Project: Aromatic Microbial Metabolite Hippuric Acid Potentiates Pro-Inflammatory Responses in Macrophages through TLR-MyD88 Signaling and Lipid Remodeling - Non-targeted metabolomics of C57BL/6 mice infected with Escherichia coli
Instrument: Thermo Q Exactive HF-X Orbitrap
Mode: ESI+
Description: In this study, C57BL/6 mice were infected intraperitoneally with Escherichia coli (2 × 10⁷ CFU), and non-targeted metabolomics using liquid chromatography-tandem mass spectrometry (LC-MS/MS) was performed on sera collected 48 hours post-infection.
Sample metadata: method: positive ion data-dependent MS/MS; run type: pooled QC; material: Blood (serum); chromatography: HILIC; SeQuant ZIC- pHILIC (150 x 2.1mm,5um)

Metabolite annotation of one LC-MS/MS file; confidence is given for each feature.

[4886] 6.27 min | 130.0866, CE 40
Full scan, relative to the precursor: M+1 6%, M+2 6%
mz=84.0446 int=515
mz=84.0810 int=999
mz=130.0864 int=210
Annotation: Likely formula C6H11NO2 ([M+H]+, ion C6H12NO2+).
Peaks: 84.0446 C4H6NO+ (loss of C2H6O); 84.0810 C5H10N+ (loss of CH2O2); 130.0864 C6H12NO2+ (precursor)
Structure candidates for C6H11NO2 [M+H]+, most likely first: Pipecolic acid, O=C(O)C1CCCCN1 (0.19); N-Methyl-L-proline, CN1CCCC1C(=O)O (0.05); cycloleucine, NC1(C(=O)O)CCCC1 (0.03); none of these (0.73)

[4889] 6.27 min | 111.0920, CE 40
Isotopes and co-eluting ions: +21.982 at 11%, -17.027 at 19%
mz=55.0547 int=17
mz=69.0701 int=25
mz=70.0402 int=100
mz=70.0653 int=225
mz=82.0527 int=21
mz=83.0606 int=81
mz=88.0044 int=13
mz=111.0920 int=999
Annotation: The ion is C6H11N2+.
Peaks: 55.0547 C4H7+ (loss of C2H4N2); 69.0701 C5H9+ (loss of CH2N2); 70.0653 C4H8N+ (loss of C2H3N); 83.0606 C4H7N2+ (loss of C2H4); 111.0920 C6H11N2+ (precursor)

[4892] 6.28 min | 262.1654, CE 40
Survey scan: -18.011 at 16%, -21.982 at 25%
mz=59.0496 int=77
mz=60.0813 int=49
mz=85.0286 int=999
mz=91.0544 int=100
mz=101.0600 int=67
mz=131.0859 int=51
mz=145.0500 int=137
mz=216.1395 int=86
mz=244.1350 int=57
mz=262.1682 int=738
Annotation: Level 3: CAR 5:0;O | C12H23NO5 | [M+H]+. The places of the oxygens and of any double bond are not determined.
Peaks: 59.0496 C3H7O+; 60.0813 C3H10N+; 85.0286 C4H5O2+ (loss of C8H19NO3); 91.0544 C7H7+ (loss of C5H17NO5); 101.0600 C5H9O2+ (loss of C7H15NO3); 131.0859 C10H11+ (loss of C2H13NO5); 145.0500 C6H9O4+ (loss of C6H15NO); 262.1682 C12H24NO5+ (precursor)

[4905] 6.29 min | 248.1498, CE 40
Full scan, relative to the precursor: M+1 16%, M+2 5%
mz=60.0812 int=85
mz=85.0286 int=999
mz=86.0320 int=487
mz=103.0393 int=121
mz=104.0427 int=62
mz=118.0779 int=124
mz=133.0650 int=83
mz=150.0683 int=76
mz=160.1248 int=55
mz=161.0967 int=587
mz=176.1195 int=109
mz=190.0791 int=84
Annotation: Lipid: CAR 4:0;O (C11H21NO5, [M+H]+). The places of the oxygens and of any double bond are not determined.
Peaks: 60.0812 C3H10N+ (loss of C8H12O5); 85.0286 C4H5O2+ (loss of C7H17NO3); 103.0393 C4H7O3+ (loss of C7H15NO2); 118.0779 C9H10+•; 133.0650 C9H9O+ (loss of C2H13NO4)

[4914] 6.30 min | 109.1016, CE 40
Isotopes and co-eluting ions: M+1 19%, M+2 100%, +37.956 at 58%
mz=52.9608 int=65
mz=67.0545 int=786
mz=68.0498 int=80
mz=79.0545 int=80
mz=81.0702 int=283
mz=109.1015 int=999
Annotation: The ion is C8H13+.
Peaks: 67.0545 C5H7+ (loss of C3H6); 79.0545 C6H7+ (loss of C2H6); 81.0702 C6H9+ (loss of C2H4); 109.1015 C8H13+ (precursor)

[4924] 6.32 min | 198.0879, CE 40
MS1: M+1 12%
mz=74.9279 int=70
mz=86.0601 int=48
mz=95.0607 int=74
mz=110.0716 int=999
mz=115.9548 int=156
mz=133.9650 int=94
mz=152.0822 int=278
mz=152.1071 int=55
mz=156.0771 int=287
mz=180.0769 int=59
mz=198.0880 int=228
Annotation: Formula C8H11N3O3, ion [M+H]+. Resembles N-Acetylhistidine (CC(=O)NC(Cc1cnc[nH]1)C(=O)O) but not peak for peak; possibly an isomer.
Peaks: 95.0607 C5H7N2+ (loss of C3H5NO3); 110.0716 C5H8N3+ (loss of C3H4O3); 152.0822 C7H10N3O+ (loss of CH2O2); 156.0771 C6H10N3O2+ (loss of C2H2O); 180.0769 C8H10N3O2+ (loss of H2O); 198.0880 C8H12N3O3+ (precursor)

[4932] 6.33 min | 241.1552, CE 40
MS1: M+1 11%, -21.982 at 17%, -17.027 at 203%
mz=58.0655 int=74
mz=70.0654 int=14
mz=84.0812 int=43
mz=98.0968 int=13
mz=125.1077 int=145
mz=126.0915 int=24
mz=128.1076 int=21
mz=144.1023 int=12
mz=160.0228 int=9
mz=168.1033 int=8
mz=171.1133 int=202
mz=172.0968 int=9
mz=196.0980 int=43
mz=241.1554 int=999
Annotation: Tentative composition C12H21N2O3+.
Peaks: 58.0655 C3H8N+ (loss of C9H13NO3); 70.0654 C4H8N+ (loss of C8H13NO3); 84.0812 C5H10N+ (loss of C7H11NO3); 98.0968 C6H12N+ (loss of C6H9NO3); 125.1077 C7H13N2+ (loss of C5H8O3); 126.0915 C7H12NO+ (loss of C5H9NO2); 128.1076 C7H14NO+ (loss of C5H7NO2); 144.1023 C7H14NO2+ (loss of C5H7NO); 168.1033 C9H14NO2+ (loss of C3H7NO); 171.1133 C8H15N2O2+ (loss of C4H6O); 172.0968 C8H14NO3+ (loss of C4H7N); 196.0980 C10H14NO3+ (loss of C2H7N); 241.1554 C12H21N2O3+ (precursor)

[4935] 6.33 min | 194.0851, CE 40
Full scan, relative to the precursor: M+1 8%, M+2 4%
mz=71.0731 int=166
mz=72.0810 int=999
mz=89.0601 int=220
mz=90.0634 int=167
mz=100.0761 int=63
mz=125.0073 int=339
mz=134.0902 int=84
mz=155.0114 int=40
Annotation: The ion is C7H16NO3S+. This ion alone may not settle the call.
Peaks: 72.0810 C4H10N+ (loss of C3H6O3S); 89.0601 C4H9O2+ (loss of C3H7NOS); 100.0761 C5H10NO+ (loss of C2H6O2S)

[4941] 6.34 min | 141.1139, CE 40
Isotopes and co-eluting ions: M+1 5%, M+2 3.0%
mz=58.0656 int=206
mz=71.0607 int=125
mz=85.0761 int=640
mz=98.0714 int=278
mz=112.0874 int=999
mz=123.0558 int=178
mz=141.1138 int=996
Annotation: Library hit: Methenamine; C6H12N4; [M+H]+; C1N2CN3CN1CN(C2)C3. Stereochemistry is not determined.
Peaks: 58.0656 C3H8N+ (loss of C3H5N3); 71.0607 C3H7N2+ (loss of C3H6N2); 85.0761 C4H9N2+ (loss of C2H4N2); 98.0714 C4H8N3+ (loss of C2H5N); 112.0874 C5H10N3+ (loss of CH3N); 141.1138 C6H13N4+ (precursor)

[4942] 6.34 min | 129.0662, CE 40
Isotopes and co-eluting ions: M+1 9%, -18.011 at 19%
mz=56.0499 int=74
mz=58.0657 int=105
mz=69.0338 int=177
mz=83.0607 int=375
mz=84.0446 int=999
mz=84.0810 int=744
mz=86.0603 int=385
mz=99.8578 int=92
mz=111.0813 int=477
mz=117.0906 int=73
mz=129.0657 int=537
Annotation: The ion is C5H9N2O2+.
Peaks: 56.0499 C3H6N+ (loss of C2H3NO2); 58.0657 C3H8N+ (loss of C2HNO2); 69.0338 C4H5O+ (loss of CH4N2O); 83.0607 C4H7N2+ (loss of CH2O2); 84.0446 C4H6NO+ (loss of CH3NO); 86.0603 C4H8NO+ (loss of HNCO); 129.0657 C5H9N2O2+ (precursor)
Structure candidates, most likely first: Glutamine, NC(=O)CCC(N)C(=O)O as [M+H-H2O]+ (0.30); 1,4-diazepane-2,3-dione, O=C1NCCCNC1=O as [M+H]+ (0.03); none of these (0.67)

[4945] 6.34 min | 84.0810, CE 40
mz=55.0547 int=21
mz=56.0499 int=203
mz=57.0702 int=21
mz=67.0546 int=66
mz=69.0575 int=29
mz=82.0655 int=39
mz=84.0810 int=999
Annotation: The ion is C5H10N+.
Peaks: 55.0547 C4H7+ (loss of CH3N); 56.0499 C3H6N+ (loss of C2H4); 57.0702 C4H9+ (loss of HCN); 67.0546 C5H7+ (loss of NH3); 84.0810 C5H10N+ (precursor)

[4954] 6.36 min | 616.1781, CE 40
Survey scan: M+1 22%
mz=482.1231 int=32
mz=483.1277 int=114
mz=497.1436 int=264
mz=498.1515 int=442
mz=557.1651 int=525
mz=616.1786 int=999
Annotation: Unassigned.

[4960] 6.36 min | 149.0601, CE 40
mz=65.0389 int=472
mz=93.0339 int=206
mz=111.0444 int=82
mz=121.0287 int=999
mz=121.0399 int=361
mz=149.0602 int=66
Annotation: The ion is C9H9O2+.
Peaks: 65.0389 C5H5+ (loss of C4H4O2); 93.0339 C6H5O+ (loss of C3H4O); 111.0444 C6H7O2+ (loss of C3H2); 121.0287 C7H5O2+ (loss of C2H4); 149.0602 C9H9O2+ (precursor)
Structure candidates for C9H10O3 [M+H-H2O]+, most likely first: Ethyl salicylate, CCOC(=O)c1ccccc1O (0.20); 2-Ethoxybenzoic acid, CCOc1ccccc1C(=O)O (0.03); none of these (0.77)

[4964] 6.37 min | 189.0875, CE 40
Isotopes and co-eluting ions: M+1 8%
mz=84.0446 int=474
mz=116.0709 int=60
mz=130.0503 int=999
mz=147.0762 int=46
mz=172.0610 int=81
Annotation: Putatively Aceglutamide (C7H12N2O4, [M+H]+): NC(=O)CCC(NC(C)=O)C(=O)O.
Peaks: 84.0446 C4H6NO+ (loss of C3H7NO3); 130.0503 C5H8NO3+ (loss of C2H5NO); 147.0762 C5H11N2O3+ (loss of C2H2O); 172.0610 C7H10NO4+ (loss of NH3)

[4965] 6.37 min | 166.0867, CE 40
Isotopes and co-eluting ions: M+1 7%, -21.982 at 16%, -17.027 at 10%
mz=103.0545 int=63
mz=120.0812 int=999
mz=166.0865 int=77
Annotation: The ion is C9H12NO2+.
Peaks: 103.0545 C8H7+ (loss of CH5NO2); 120.0812 C8H10N+ (loss of CH2O2); 166.0865 C9H12NO2+ (precursor)

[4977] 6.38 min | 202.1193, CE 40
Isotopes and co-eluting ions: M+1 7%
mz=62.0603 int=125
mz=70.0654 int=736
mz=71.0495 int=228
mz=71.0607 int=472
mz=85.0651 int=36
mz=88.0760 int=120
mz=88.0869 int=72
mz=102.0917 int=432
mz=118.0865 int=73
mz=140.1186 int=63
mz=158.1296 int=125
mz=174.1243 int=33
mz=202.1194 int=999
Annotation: [M+H]+ of C8H15N3O3. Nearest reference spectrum 2-Oxo-5-(3,3-dimethylguanidine-1-yl)pentanoic acid, CN(C)C(=N)NCCCC(=O)C(=O)O; the fit is partial, so an isomer is as likely.
Peaks: 70.0654 C4H8N+ (loss of C4H8N2O3); 71.0607 C3H7N2+ (loss of C5H9NO3); 88.0869 C3H10N3+ (loss of C5H6O3); 140.1186 C7H14N3+ (loss of CH2O3); 158.1296 C7H16N3O+ (loss of CO2); 174.1243 C7H16N3O2+ (loss of CO); 202.1194 C8H16N3O3+ (precursor)

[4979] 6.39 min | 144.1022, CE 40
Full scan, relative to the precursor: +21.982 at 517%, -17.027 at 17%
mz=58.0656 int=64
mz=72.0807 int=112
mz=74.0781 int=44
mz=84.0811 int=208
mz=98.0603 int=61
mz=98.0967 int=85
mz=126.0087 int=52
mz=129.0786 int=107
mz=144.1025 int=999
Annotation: The ion is C7H14NO2+.
Peaks: 58.0656 C3H8N+ (loss of C4H6O2); 72.0807 C4H10N+ (loss of C3H4O2); 84.0811 C5H10N+ (loss of C2H4O2); 98.0603 C5H8NO+ (loss of C2H6O); 98.0967 C6H12N+ (loss of CH2O2); 144.1025 C7H14NO2+ (precursor)

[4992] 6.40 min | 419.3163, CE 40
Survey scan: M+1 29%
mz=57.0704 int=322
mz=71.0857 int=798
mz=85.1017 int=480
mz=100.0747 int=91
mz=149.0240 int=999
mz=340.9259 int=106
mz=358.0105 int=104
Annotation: The ion is C26H43O4+.
Peaks: 57.0704 C4H9+; 71.0857 C5H11+; 85.1017 C6H13+; 149.0240 C8H5O3+

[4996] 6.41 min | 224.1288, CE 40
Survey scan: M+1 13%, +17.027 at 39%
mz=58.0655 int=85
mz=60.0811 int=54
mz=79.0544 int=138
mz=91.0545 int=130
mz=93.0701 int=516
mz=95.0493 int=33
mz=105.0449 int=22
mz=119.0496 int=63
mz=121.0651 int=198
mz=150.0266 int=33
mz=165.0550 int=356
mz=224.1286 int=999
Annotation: The ion is C12H18NO3+.
Peaks: 58.0655 C3H8N+ (loss of C9H10O3); 60.0811 C3H10N+ (loss of C9H8O3); 79.0544 C6H7+ (loss of C6H11NO3); 91.0545 C7H7+ (loss of C5H11NO3); 93.0701 C7H9+ (loss of C5H9NO3); 95.0493 C6H7O+ (loss of C6H11NO2); 119.0496 C8H7O+ (loss of C4H11NO2); 121.0651 C8H9O+ (loss of C4H9NO2); 165.0550 C9H9O3+ (loss of C3H9N); 224.1286 C12H18NO3+ (precursor)
Structure candidates for C12H18NO3 [M]+, most likely first: tyrosine betaine, C[N+](C)(C)C(Cc1ccc(O)cc1)C(=O)O (0.10); C[N+](C)(C)CC(OC(=O)O)c1ccccc1 (in silico) (0.05); none of these (0.85)

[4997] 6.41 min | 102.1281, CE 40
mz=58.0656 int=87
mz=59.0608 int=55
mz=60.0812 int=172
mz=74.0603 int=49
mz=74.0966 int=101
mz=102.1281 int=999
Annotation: The ion is C6H16N+.
Peaks: 58.0656 C3H8N+ (loss of C3H8); 60.0812 C3H10N+ (loss of C3H6); 74.0966 C4H12N+ (loss of C2H4); 102.1281 C6H16N+ (precursor)

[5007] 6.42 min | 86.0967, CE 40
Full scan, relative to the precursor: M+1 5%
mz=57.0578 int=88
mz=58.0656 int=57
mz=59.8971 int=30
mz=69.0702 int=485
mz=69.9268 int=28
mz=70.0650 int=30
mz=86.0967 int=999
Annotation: The ion is C5H12N+.
Peaks: 58.0656 C3H8N+ (loss of C2H4); 69.0702 C5H9+ (loss of NH3); 70.0650 C4H8N+ (loss of CH4); 86.0967 C5H12N+ (precursor)

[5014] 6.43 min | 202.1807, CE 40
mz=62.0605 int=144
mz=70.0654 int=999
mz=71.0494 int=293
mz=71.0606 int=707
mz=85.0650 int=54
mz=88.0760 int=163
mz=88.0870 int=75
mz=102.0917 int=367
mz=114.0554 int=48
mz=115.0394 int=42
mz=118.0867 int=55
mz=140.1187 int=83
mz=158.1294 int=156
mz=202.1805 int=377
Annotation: The ion is C11H24NO2+.
Peaks: 62.0605 C2H8NO+ (loss of C9H16O); 70.0654 C4H8N+ (loss of C7H16O2); 71.0494 C4H7O+ (loss of C7H17NO); 85.0650 C5H9O+ (loss of C6H15NO); 88.0760 C4H10NO+ (loss of C7H14O); 102.0917 C5H12NO+ (loss of C6H12O); 118.0867 C5H12NO2+ (loss of C6H12); 202.1805 C11H24NO2+ (precursor)

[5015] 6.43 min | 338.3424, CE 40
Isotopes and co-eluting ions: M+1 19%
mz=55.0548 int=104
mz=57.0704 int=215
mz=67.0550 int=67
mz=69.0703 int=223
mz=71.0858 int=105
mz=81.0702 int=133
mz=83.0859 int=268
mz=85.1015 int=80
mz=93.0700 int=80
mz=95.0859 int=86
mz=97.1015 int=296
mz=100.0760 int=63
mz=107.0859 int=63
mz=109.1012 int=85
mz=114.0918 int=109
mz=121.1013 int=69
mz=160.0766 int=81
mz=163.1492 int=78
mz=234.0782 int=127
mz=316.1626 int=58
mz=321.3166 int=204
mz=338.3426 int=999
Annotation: Tentative: FA 22:1 amide (C22H43NO, [M+H]+). The chain is known only by its carbons and double bonds.
Peaks: 55.0548 C4H7+; 57.0704 C4H9+; 67.0550 C5H7+; 69.0703 C5H9+; 71.0858 C5H11+; 81.0702 C6H9+; 83.0859 C6H11+; 85.1015 C6H13+; 93.0700 C7H9+; 95.0859 C7H11+; 97.1015 C7H13+; 100.0760 C5H10NO+; 107.0859 C8H11+; 109.1012 C8H13+; 114.0918 C6H12NO+; 121.1013 C9H13+; 163.1492 C12H19+ (loss of C10H25NO); 338.3426 C22H44NO+ (precursor)

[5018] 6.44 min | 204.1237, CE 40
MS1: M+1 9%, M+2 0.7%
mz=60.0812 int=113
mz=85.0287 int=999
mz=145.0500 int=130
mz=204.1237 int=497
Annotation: The ion is C9H18NO4+. Likely class: Carboxylic acids and derivatives.
Peaks: 60.0812 C3H10N+ (loss of C6H8O4); 85.0287 C4H5O2+ (loss of C5H13NO2); 145.0500 C6H9O4+ (loss of C3H9N); 204.1237 C9H18NO4+ (precursor)

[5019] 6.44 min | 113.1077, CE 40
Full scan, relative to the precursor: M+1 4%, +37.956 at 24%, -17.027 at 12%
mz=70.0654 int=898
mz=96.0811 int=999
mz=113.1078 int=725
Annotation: The ion is C6H13N2+.
Peaks: 70.0654 C4H8N+ (loss of C2H5N); 96.0811 C6H10N+ (loss of NH3); 113.1078 C6H13N2+ (precursor)
Structure candidates for C6H12N2 [M+H]+, most likely first: 2,4,5-trimethyl-2,3-dihydro-1H-imidazole, CC1=C(C)NC(C)N1 (0.06); 5,6-dimethyl-1,2,3,6-tetrahydropyrazine, CC1=NCCNC1C (0.06); 1,2,3,6,7,8-hexahydro-1,4-diazocine, C1=NCCNCCC1 (0.06); 1-[(2R)-pyrrolidin-2-yl]ethanimine, CC(=N)C1CCCN1 (0.03); none of these (0.79)
